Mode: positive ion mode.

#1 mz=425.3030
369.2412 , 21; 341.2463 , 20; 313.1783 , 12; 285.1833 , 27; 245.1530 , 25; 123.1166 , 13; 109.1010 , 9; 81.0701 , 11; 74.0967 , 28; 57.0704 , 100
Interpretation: Main product ions: 285.1833 C19H25O2+, 57.0704 C4H9+. Ion formula C28H41O3+; adduct and structure open. Elutes at 1410 s.

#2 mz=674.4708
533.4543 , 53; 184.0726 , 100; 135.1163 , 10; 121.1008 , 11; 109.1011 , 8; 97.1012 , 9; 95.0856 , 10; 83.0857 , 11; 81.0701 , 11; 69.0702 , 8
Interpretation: Assigned ions: 533.4543 C34H61O4+, 184.0726 C5H15NO4P+. Ion formula C36H69NO8P+; adduct and structure open. Likely class: Glycerophospholipids. Elutes at 1394 s.

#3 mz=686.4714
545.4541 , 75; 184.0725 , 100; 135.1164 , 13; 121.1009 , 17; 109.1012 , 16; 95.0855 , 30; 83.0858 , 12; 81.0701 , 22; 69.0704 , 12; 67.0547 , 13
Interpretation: Ion formula C37H69NO8P+; adduct and structure open. Elutes at 1312 s.

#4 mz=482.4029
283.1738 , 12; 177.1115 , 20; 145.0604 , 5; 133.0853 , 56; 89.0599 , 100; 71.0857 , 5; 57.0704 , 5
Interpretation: Main product ions: 283.1738 C12H27O7+, 57.0704 C4H9+. Likely formula C25H52O7 ([M+NH4]+, ion C25H56NO7+). Likely class: Organooxygen compounds. Elutes at 1397 s.
Chance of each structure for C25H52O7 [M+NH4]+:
CCCCCCCCCCCCCOCCOCCOCCOCCOCCOCCO (0.28)
CCCCCCCCCCCC(C)OCCOCCOCCOCCOCCOCCO (in silico) (0.06)
not listed (0.66)

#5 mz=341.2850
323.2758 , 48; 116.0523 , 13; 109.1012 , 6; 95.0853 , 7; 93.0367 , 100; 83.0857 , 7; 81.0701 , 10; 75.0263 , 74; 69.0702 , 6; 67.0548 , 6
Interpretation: Main product ions: 323.2758 C21H39S+, 93.0367 C3H9OS+, 81.0701 C6H9+, 75.0263 C3H7S+. The ion is best explained as C21H41OS+. Elutes at 1301 s.

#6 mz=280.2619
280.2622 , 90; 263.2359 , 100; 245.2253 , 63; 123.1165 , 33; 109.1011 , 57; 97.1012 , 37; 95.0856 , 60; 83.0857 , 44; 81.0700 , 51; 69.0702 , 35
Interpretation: Main product ions: 263.2359 C18H31O+, 245.2253 C18H29+, 109.1011 C8H13+, 95.0856 C7H11+, 83.0857 C6H11+, 81.0700 C6H9+. Ion formula C18H34NO+; adduct and structure open. May be an in-source fragment. Elutes at 1376 s.

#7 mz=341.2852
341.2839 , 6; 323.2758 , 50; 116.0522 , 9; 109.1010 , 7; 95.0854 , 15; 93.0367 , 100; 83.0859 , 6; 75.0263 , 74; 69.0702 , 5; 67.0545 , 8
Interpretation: Main product ions: 323.2758 C21H39S+, 95.0854 C7H11+, 93.0367 C3H9OS+, 75.0263 C3H7S+. Formula only (level 4): ion C21H41OS+; adduct uncertain. Elutes at 1323 s.

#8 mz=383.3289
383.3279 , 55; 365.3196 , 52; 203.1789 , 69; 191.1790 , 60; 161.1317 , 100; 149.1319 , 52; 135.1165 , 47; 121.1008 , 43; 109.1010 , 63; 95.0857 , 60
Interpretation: Fragments: 203.1789 C15H23+, 191.1790 C14H23+, 161.1317 C12H17+, 149.1319 C11H17+, 109.1010 C8H13+, 95.0857 C7H11+. Ion formula C27H43O+; adduct and structure open. Elutes at 1390 s.

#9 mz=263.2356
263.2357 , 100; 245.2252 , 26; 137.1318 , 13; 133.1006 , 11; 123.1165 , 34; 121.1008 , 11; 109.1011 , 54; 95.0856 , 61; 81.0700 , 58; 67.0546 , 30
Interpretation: Main product ions: 245.2252 C18H29+, 123.1165 C9H15+, 109.1011 C8H13+, 95.0856 C7H11+, 81.0700 C6H9+, 67.0546 C5H7+. Ion formula C18H31O+; adduct and structure open. Likely class: Fatty Acyls. Elutes at 1411 s.

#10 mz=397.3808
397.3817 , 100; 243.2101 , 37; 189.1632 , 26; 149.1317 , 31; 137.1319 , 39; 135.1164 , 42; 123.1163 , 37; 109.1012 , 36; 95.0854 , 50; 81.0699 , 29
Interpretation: Ion formula C29H49+; adduct and structure open. Elutes at 1291 s.

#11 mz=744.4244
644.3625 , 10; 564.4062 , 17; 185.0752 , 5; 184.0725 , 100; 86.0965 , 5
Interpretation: No annotation. Elutes at 1292 s.

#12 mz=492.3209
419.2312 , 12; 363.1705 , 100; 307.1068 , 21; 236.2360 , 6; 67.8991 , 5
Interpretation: Ion formula C28H47NO4P+; adduct and structure open. This ion alone may not settle the call. Elutes at 1402 s.

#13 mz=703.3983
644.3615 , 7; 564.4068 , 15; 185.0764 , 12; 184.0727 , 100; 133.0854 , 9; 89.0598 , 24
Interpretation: Not annotated. Elutes at 1377 s.

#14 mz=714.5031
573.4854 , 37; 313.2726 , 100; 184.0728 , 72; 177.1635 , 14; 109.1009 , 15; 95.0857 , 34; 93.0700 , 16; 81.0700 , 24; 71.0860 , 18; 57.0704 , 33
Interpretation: Ion formula C39H73NO8P+; adduct and structure open. Likely class: Glycerophospholipids. Elutes at 1239 s.

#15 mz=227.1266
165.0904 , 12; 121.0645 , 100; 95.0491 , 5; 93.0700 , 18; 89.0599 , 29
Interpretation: Peaks explained: 165.0904 C10H13O2+, 121.0645 C8H9O+, 93.0700 C7H9+, 89.0599 C4H9O2+. Tentative composition C12H19O4+. Elutes at 1235 s.

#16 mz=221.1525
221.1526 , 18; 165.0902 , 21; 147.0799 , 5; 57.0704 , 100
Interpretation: Peaks explained: 165.0902 C10H13O2+, 147.0799 C10H11O+, 57.0704 C4H9+. Ion formula C14H21O2+; adduct and structure open. Likely class: Prenol lipids. Elutes at 1288 s.

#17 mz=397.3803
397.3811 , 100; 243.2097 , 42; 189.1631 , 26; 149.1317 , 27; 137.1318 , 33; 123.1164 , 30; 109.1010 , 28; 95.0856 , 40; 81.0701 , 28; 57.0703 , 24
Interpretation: Fragments: 243.2097 C18H27+, 137.1318 C10H17+, 123.1164 C9H15+, 109.1010 C8H13+, 95.0856 C7H11+, 81.0701 C6H9+. Ion formula C29H49+; adduct and structure open. Likely class: Steroids and steroid derivatives. Elutes at 1239 s.

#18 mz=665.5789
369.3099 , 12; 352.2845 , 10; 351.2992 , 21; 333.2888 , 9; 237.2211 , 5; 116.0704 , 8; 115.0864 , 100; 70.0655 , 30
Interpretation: Main product ions: 369.3099 C21H41N2O3+, 351.2992 C21H39N2O2+, 115.0864 C5H11N2O+, 70.0655 C4H8N+. Likely formula C40H76N2O5 ([M+H]+, ion C40H77N2O5+). Elutes at 1232 s.
Chance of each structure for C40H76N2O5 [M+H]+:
CCCCCCCCCCCCCC(CC(=O)NC(CCCN)C(=O)O)OC(=O)CCCCCCCCCC1CC1CCCCCC (0.47)
CCCCCCCCCC=CCCCCCCCC(=O)OC(CCCCCCCC)CCCCCCC(=O)NC(CCCN)C(=O)O (0.12)
CCCCCCC=CCCCCCCCC(=O)OC(CCCCCCCCCC)CCCCCCCC(=O)NC(CCCN)C(=O)O (0.03)
not listed (0.38)

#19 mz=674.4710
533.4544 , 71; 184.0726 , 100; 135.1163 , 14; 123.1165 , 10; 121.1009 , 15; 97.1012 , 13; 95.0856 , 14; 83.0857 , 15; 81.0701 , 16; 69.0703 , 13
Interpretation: Fragment formulas: 533.4544 C34H61O4+, 184.0726 C5H15NO4P+, 81.0701 C6H9+. Ion formula C36H69NO8P+; adduct and structure open. Likely class: Glycerophospholipids. Elutes at 1425 s.

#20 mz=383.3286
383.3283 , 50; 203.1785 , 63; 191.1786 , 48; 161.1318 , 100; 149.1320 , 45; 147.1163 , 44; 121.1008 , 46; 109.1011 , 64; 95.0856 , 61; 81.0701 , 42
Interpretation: Assigned ions: 161.1318 C12H17+, 109.1011 C8H13+. Ion formula C27H43O+; adduct and structure open. Likely class: Steroids and steroid derivatives. Elutes at 1369 s.

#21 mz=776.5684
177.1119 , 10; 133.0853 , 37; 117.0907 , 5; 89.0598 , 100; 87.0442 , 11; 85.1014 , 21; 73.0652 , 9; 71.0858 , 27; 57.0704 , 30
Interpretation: Likely formula C38H78O14 ([M+NH4]+, ion C38H82NO14+). Likely class: Organooxygen compounds. Elutes at 1316 s.
Chance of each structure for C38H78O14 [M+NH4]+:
CCCCCCCCCCCCOCCOCCOCCOCCOCCOCCOCCOCCOCCOCCOCCOCCOCCO (0.47)
not listed (0.53)

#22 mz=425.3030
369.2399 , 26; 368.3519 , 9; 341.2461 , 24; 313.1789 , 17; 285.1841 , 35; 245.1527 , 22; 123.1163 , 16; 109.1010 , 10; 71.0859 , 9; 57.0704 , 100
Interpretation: Fragment formulas: 369.2399 C24H33O3+, 285.1841 C19H25O2+, 57.0704 C4H9+. Ion formula C28H41O3+; adduct and structure open. Elutes at 1443 s.

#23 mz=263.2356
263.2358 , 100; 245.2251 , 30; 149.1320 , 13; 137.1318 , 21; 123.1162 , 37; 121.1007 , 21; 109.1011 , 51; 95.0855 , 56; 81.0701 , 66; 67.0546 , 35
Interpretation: Fragment formulas: 123.1162 C9H15+, 109.1011 C8H13+, 95.0855 C7H11+, 81.0701 C6H9+. Ion formula C18H31O+; adduct and structure open. Likely class: Fatty Acyls. Elutes at 1378 s.

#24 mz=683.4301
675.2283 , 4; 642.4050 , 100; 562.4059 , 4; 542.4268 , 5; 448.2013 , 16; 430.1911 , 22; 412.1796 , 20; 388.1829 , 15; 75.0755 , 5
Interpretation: No annotation. Elutes at 1291 s.

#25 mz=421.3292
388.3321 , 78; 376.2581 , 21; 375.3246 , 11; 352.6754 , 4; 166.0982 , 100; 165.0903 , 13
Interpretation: Main product ions: 375.3246 C25H43O2+, 165.0903 C10H13O2+. Tentative composition C26H45O4+. Elutes at 1440 s.

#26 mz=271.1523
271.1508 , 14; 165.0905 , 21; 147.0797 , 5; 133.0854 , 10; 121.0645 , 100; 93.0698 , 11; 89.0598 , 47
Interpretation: Main product ions: 165.0905 C10H13O2+, 121.0645 C8H9O+, 93.0698 C7H9+, 89.0598 C4H9O2+. Ion formula C14H23O5+; adduct and structure open. Likely class: Phenol ethers. May be an in-source fragment. Elutes at 1233 s.

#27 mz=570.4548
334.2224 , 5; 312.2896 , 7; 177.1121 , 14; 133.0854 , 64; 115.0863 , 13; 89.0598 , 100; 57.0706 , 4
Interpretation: Assigned ions: 312.2896 C19H38NO2+, 177.1121 C8H17O4+, 133.0854 C6H13O3+, 89.0598 C4H9O2+, 57.0706 C4H9+. Likely formula C29H60O9 ([M+NH4]+, ion C29H64NO9+). Elutes at 1383 s.
Chance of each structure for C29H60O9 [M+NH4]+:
CCCCCCCCCCCC(C)OCCOCCOCCOCCOCCOCCOCCOCCO (0.26)
CCCCCCCCCCCCCOCCOCCOCCOCCOCCOCCOCCOCCO (0.14)
CCCCCCCCCCC(CC)OCCOCCOCCOCCOCCOCCOCCOCCO (in silico) (0.04)
CCCCCCC(CCCCCC)OCCOCCOCCOCCOCCOCCOCCOCCO (in silico) (0.03)
not listed (0.53)

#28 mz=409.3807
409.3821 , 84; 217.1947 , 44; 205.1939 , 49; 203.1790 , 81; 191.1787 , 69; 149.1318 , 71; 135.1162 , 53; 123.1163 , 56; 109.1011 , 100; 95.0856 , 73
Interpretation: Fragment formulas: 203.1790 C15H23+, 149.1318 C11H17+, 109.1011 C8H13+, 95.0856 C7H11+. Ion formula C30H49+; adduct and structure open. Elutes at 1304 s.

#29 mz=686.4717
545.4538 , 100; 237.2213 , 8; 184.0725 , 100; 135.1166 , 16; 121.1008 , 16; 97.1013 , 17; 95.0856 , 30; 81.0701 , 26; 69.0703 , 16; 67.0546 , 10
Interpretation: Main product ions: 545.4538 C35H61O4+, 184.0725 C5H15NO4P+, 95.0856 C7H11+. Ion formula C37H69NO8P+; adduct and structure open. Elutes at 1268 s.

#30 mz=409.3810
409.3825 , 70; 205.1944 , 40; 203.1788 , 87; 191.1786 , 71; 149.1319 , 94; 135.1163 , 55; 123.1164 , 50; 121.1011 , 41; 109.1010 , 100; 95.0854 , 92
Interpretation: Main product ions: 149.1319 C11H17+, 109.1010 C8H13+. Ion formula C30H49+; adduct and structure open. Elutes at 1272 s.

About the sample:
Organism: Olleya marilimosa
Instrument: Q Exactive Plus
Preparation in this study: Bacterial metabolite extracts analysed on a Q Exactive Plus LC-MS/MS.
Material: bacterial metabolite extract
Setting: Wadden Sea isolate
Dataset: microbeMASST submission MPI Bremen
